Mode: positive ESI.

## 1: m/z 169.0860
123.0806;100,95.0860;54 [C7H11+],169.0859;37 [C9H13O3+ precursor],151.0753;36 [C9H11O2+],99.0444;32 [C5H7O2+],
81.0705;21 [C6H9+],125.0598;19 [C7H9O2+],79.0548;17 [C6H7+],109.0651;16 [C7H9O+],105.0702;15 [C8H9+],
97.0652;14 [C6H9O+],141.0546;13 [C7H9O3+],107.0858;13 [C8H11+],99.0081;11 [C4H3O3+],124.0841;10,
124.0758;10,111.0443;10 [C6H7O2+],125.0962;9,143.1066;8,111.0807;8 [C7H11O+],
95.0496;8 [C6H7O+],153.0910;7,93.0703;7 [C7H9+],152.1068;6,109.0287;6 [C6H5O2+],
84.0449;5,143.0703;5 [C7H11O3+],87.0446;5 [C4H7O2+],96.0893;5,127.0754;5 [C7H11O2+],
113.0599;5 [C6H9O2+],141.0909;4 [C8H13O2+],133.0648;4 [C9H9O+],135.0805;4,152.0802;4,
83.0497;4
-> Composition C9H13O3+; not identified further. It comes off at 116 s.

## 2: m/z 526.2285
211.0752;100 [C14H11O2+],311.1274;48,253.0856;26 [C16H13O3+],275.1063;22 [C19H15O2+],293.1168;20,
212.0786;18,225.0909;13 [C15H13O2+],251.1050;12,312.1308;12,347.1484;11 [C19H23O6+],
269.1163;8 [C17H17O3+],257.0963;6 [C19H13O+],294.1204;5,276.1093;5,265.1212;5,
254.0889;5,283.1520;5,140.0683;4,249.0911;4,329.0845;4,
252.1093;3,465.1714;3,235.0749;3,233.0957;3,348.1538;3,
267.0963;3,267.1261;2,247.1108;2,251.1263;2,199.0754;2,
226.0943;2
-> Likely formula C25H32O11 ([M+NH4]+, ion C25H36NO11+). Likely class: Diarylheptanoids. It comes off at 118 s.

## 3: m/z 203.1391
203.1390;100 [C9H19N2O3+ precursor],142.1227;56 [C8H16NO+],114.1280;32 [C7H16N+],89.0351;23 [C2H5N2O2+],87.0558;23 [C3H7N2O+],
99.0808;16 [C6H11O+],85.0402;14 [C3H5N2O+],125.0962;14,143.1068;11 [C8H15O2+],107.0859;8 [C8H11+],
168.1018;6 [C9H14NO2+],124.1122;6 [C8H14N+],143.1257;6,83.0497;5 [C5H7O+],81.0704;4 [C6H9+],
79.0548;4 [C6H7+],185.1283;4 [C9H17N2O2+],128.1071;3 [C7H14NO+],115.1312;3,97.1016;2 [C7H13+],
100.1124;2,112.0397;2,83.0861;2,100.0398;1,82.0656;1,
144.1099;1,126.0993;1,100.0841;1,85.0654;1
-> Composition C9H19N2O3+; not identified further. It comes off at 120 s.

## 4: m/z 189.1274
189.1273;100 [C13H17O+ precursor],171.1167;27 [C13H15+],128.1071;23,147.1168;22 [C11H15+],119.0857;21 [C9H11+],
145.1011;18 [C11H13+],161.1324;14 [C12H17+],105.0702;13 [C8H9+],174.1039;12 [C12H14O+•],133.1012;12 [C10H13+],
131.0856;12 [C10H11+],147.0805;11 [C10H11O+],167.9793;10,156.0934;10 [C12H12+•],107.0860;9 [C8H11+],
135.0803;8,161.0959;8 [C11H13O+],93.0703;8 [C7H9+],86.0606;7,95.0496;7 [C6H7O+],
87.0447;7,130.1227;7,91.0547;6 [C7H7+],149.0980;6,133.0652;5 [C9H9O+],
163.0776;5,150.0641;5,81.0713;5,139.9838;5,159.1167;5 [C12H15+],
143.0854;5 [C11H11+],172.1200;5,109.0652;4 [C7H9O+],159.0690;4,105.9635;4,
121.0651;4 [C8H9O+]
-> Composition C13H17O+; not identified further. It comes off at 120 s.

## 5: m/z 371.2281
89.0602;100 [C4H9O2+ from *CCOCCO],133.0860;59 [C6H13O3+ from *CCOCCOCCO],177.1121;14 [C8H17O4+ from *CCOCCOCCOCCO],90.0635;6,87.0446;4 [C4H7O2+],
134.0893;4,86.0970;3,371.2270;3 [C16H35O9+ precursor]
-> C16H34O9, seen as [M+H]+; assigned to Octaethylene glycol, OCCOCCOCCOCCOCCOCCOCCOCCO. Likely class: Organooxygen compounds. It comes off at 121 s.
Candidates for C16H34O9 [M+H]+, with the chance of each: Octaethylene glycol, OCCOCCOCCOCCOCCOCCOCCOCCO, p=0.92; not listed, p=0.08

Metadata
Source: Homo sapiens
Mass spectrometer: Q Exactive
Preparation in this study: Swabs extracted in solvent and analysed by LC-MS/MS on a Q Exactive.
Area: right
Material: skin swab
Data set: MS Group 3 through 3
MassIVE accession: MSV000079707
